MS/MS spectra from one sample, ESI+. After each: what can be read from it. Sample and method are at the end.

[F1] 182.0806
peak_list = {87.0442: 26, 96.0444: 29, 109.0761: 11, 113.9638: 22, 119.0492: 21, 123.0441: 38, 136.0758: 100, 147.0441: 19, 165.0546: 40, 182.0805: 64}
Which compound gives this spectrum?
Formula C9H11NO3, ion [M+H]+. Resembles Tyrosine (NC(Cc1ccc(O)cc1)C(=O)O) but not peak for peak; possibly an isomer. Elutes at 0.3 min.

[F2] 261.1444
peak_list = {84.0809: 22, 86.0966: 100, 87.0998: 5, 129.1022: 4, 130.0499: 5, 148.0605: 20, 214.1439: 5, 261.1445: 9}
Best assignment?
[M+H]+ of Leu-Glu (C11H20N2O5); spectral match. CC(C)CC(N)C(=O)NC(CCC(=O)O)C(=O)O No standard was run, so an isomer is possible. (Organic acids and derivatives / Carboxylic acids and derivatives). Elutes at 0.4 min.

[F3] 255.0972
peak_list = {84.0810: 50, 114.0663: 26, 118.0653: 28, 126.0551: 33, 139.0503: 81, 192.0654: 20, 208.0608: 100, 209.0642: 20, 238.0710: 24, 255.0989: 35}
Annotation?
Tentative composition C11H15N2O5+. (p = 0.75). Elutes at 0.4 min.

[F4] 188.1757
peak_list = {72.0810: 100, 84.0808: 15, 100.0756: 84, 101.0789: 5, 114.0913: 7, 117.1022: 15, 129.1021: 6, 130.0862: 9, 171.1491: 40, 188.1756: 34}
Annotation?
N1-Acetylspermidine, C9H21N3O, [M+H]+, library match (level 2). SMILES C(CCNCCCCN)NC(C)=O. Elutes at 0.3 min.

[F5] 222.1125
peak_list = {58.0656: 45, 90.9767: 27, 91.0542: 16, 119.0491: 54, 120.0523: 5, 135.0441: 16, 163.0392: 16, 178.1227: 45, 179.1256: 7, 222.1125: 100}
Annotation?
Ion formula C12H16NO3+; adduct and structure open. (p = 1.00). Elutes at 0.1 min.
Possible structures for C12H16NO3 [M]+ (probability): 0.09 C[N+](C)(C)CC(=O)c1ccc(C(=O)O)cc1 (in silico); 0.07 C[N+](C)(C)C(C(=O)O)C(=O)c1ccccc1 (in silico); 0.84 not listed

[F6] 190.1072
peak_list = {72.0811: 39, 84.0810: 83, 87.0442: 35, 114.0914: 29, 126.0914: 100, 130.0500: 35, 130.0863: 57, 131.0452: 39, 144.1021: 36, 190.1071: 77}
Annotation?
Ion formula C8H16NO4+; adduct and structure open. Likely class: Carboxylic acids and derivatives. (p = 1.00). Elutes at 0.3 min.

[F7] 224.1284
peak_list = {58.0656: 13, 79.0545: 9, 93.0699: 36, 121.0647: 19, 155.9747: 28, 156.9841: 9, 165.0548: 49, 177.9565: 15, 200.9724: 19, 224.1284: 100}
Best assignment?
Ion formula C12H18NO3+; adduct and structure open. (p = 1.00). Elutes at 0.1 min.

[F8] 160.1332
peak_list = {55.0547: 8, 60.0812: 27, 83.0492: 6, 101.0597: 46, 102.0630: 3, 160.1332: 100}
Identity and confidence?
Ion formula C8H18NO2+; adduct and structure open. (p = 1.00). Elutes at 0.3 min.

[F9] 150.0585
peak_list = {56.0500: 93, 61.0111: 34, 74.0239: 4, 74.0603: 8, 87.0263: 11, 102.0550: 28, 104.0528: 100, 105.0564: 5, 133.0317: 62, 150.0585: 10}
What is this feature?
[M+H]+, C5H11NO2S, CSCCC(N)C(=O)O, Methionine [level 2]. Compound class: Carboxylic acids and derivatives. Elutes at 0.4 min.

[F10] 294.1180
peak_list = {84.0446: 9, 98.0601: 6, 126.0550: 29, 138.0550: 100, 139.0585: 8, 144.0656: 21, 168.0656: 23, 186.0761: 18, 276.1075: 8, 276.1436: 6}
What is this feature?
[M+H]+ of N-Acetylmuramic Acid (C11H19NO8); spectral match. CC(O)=NC1C(O)OC(CO)C(O)C1OC(C)C(=O)O. Class: Organic oxygen compounds > Organooxygen compounds. Elutes at 0.4 min.

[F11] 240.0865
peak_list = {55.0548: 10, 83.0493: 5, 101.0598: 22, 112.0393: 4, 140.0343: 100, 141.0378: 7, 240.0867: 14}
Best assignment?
Ion formula C11H14NO5+; adduct and structure open. Likely class: Pyridines and derivatives. (p = 1.00). Elutes at 0.4 min.

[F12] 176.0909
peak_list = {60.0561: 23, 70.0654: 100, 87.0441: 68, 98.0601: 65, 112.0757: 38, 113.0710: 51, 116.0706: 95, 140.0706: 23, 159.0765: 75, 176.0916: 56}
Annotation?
Likely formula C7H13NO4 ([M+H]+, ion C7H14NO4+). (p = 0.98). Elutes at 0.3 min.
Possible structures for C7H13NO4 [M+H]+ (probability): 0.24 CC(CC(=O)O)NC(C)C(=O)O; 0.11 Spermidic acid, O=C(O)CCCNCCC(=O)O; 0.65 not listed

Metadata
Organism or sample type: Mus musculus
MS platform: Q Exactive
Study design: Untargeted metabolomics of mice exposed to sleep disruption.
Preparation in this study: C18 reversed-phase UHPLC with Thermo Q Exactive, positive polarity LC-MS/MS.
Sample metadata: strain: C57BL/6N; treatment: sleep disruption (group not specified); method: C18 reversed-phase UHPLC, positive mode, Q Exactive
Project: ONR MouseStudy
